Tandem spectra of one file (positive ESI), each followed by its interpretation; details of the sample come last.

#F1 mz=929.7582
929.757 ... 100.0 C59H102NaO6+ (precursor)
722.572 ... 1.4
673.517 ... 5.7
655.560 ... 1.0
651.542 ... 1.8
645.486 ... 8.6 C41H66NaO4+
630.548 ... 1.6
629.542 ... 2.4
628.537 ... 2.3
623.504 ... 2.1
605.548 ... 1.0
604.535 ... 1.7
601.519 ... 6.7 C37H70NaO4+
579.534 ... 7.7 C35H72NaO4+
351.230 ... 5.2 C22H32NaO2+
184.074 ... 1.2 C9H12O4+•
123.117 ... 2.1 C9H15+
121.102 ... 1.3 C9H13+
111.117 ... 1.1 C8H15+
109.102 ... 2.6 C8H13+
107.087 ... 1.0 C8H11+
97.102 ... 2.7 C7H13+
96.090 ... 1.2
95.086 ... 5.2 C7H11+
85.102 ... 1.9 C6H13+
83.086 ... 2.1 C6H11+
81.071 ... 3.3 C6H9+
79.055 ... 2.0 C6H7+
ID: Likely formula C59H102O6 ([M+Na]+, ion C59H102NaO6+). Class: Glycerolipids. Estimated probability 0.97. RT 16.4 min. Energy setting: 25.

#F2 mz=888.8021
617.552 ... 8.6 C40H73O4+
603.535 ... 40.8 C39H71O4+
601.518 ... 4.5
591.536 ... 4.7 C38H71O4+
589.520 ... 100.0
575.504 ... 10.3 C37H67O4+
339.289 ... 3.0
265.253 ... 11.7 C18H33O+
251.237 ... 5.0
247.242 ... 3.0
233.227 ... 1.8
163.149 ... 2.8
151.148 ... 2.5
149.133 ... 5.9 C11H17+
137.132 ... 2.9
135.117 ... 8.8 C10H15+
123.117 ... 6.0 C9H15+
121.102 ... 8.3 C9H13+
111.117 ... 6.1 C8H15+
109.102 ... 10.7 C8H13+
107.086 ... 2.7
97.102 ... 11.4 C7H13+
95.086 ... 18.2 C7H11+
93.070 ... 2.4
85.102 ... 2.0
83.086 ... 11.1 C6H11+
81.071 ... 14.3 C6H9+
79.055 ... 2.1
ID: Level 3: TG 53:3 | C56H102O6 | [M+NH4]+. Sum composition; the individual chains are not resolved. RT 16.4 min. Energy setting: 25.

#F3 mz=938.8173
880.737 ... 31.6
653.547 ... 22.1
651.533 ... 26.9
639.537 ... 37.4 C42H71O4+
637.517 ... 21.1
625.514 ... 21.4
617.550 ... 47.2
591.537 ... 100.0 C38H71O4+
313.252 ... 22.0
203.180 ... 19.0 C15H23+
201.163 ... 22.2
145.101 ... 22.3 C11H13+
135.117 ... 21.9 C10H15+
133.101 ... 19.6 C10H13+
123.117 ... 33.5 C9H15+
121.102 ... 34.2 C9H13+
117.070 ... 28.0 C9H9+
109.102 ... 40.0 C8H13+
107.086 ... 22.4 C8H11+
105.070 ... 22.6 C8H9+
97.102 ... 33.3 C7H13+
95.086 ... 77.9 C7H11+
93.070 ... 25.8 C7H9+
91.055 ... 19.4 C7H7+
83.086 ... 39.7 C6H11+
81.071 ... 60.8 C6H9+
80.948 ... 21.4
79.055 ... 21.2 C6H7+
ID: Likely formula C60H104O6 ([M+NH4]+, ion C60H108NO6+). Estimated probability 0.98. RT 16.4 min. Energy setting: 25.

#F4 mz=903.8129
835.750 ... 16.9
630.541 ... 28.3
629.540 ... 21.6 C40H71NO4+•
628.536 ... 10.4
606.544 ... 28.2
605.540 ... 37.0 C38H71NO4+•
604.531 ... 92.9 C38H70NO4+
603.527 ... 100.0 C38H69NO4+•
602.521 ... 45.4
580.527 ... 28.9
579.526 ... 34.2
578.523 ... 24.3
577.508 ... 10.2 C36H67NO4+•
150.137 ... 10.1
135.117 ... 23.1 C10H15+
122.105 ... 14.9
121.101 ... 16.4 C9H13+
110.105 ... 11.6
109.101 ... 35.6 C8H13+
97.102 ... 19.6 C7H13+
96.090 ... 19.8
95.086 ... 52.6 C7H11+
93.070 ... 13.5 C7H9+
85.102 ... 12.1 C6H13+
83.086 ... 27.7 C6H11+
82.074 ... 15.8
81.071 ... 33.5 C6H9+
79.055 ... 11.4 C6H7+
ID: Ion formula C56H107N2O6+; adduct and structure open. This ion alone may not settle the call. Estimated probability 0.95. RT 16.4 min. Energy setting: 25.

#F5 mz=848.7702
603.534 ... 13.4
577.519 ... 63.7
575.504 ... 100.0
551.504 ... 43.5
549.488 ... 67.3
547.473 ... 11.0 C35H63O4+
523.468 ... 3.5
339.290 ... 5.3
313.274 ... 11.0
265.253 ... 6.8
263.237 ... 4.4
239.237 ... 12.5
237.221 ... 6.4
219.211 ... 4.8
151.148 ... 2.8
149.132 ... 5.2 C11H17+
137.133 ... 6.7 C10H17+
135.117 ... 10.0 C10H15+
123.117 ... 12.5 C9H15+
121.102 ... 11.4 C9H13+
111.117 ... 4.5 C8H15+
109.102 ... 19.4 C8H13+
97.102 ... 14.0 C7H13+
95.086 ... 33.5 C7H11+
93.070 ... 2.8
85.102 ... 10.4 C6H13+
83.086 ... 17.5 C6H11+
81.071 ... 21.3 C6H9+
ID: Lipid: TG 50:2 (C53H98O6, [M+NH4]+). RT 16.4 min. Energy setting: 25.

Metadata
Instrument: Thermo Q Exactive Orbitrap
Run details: run type: pooled QC; method: positive ion mode; sample source: Renal cancer cells (RCC4) Factor Value[Ion; material: Renal cancer cells (RCC4); chromatography: Reversed phase; ACQUITY UPLC CSH C18 (150 x 2.1mm,1.7um)
Project: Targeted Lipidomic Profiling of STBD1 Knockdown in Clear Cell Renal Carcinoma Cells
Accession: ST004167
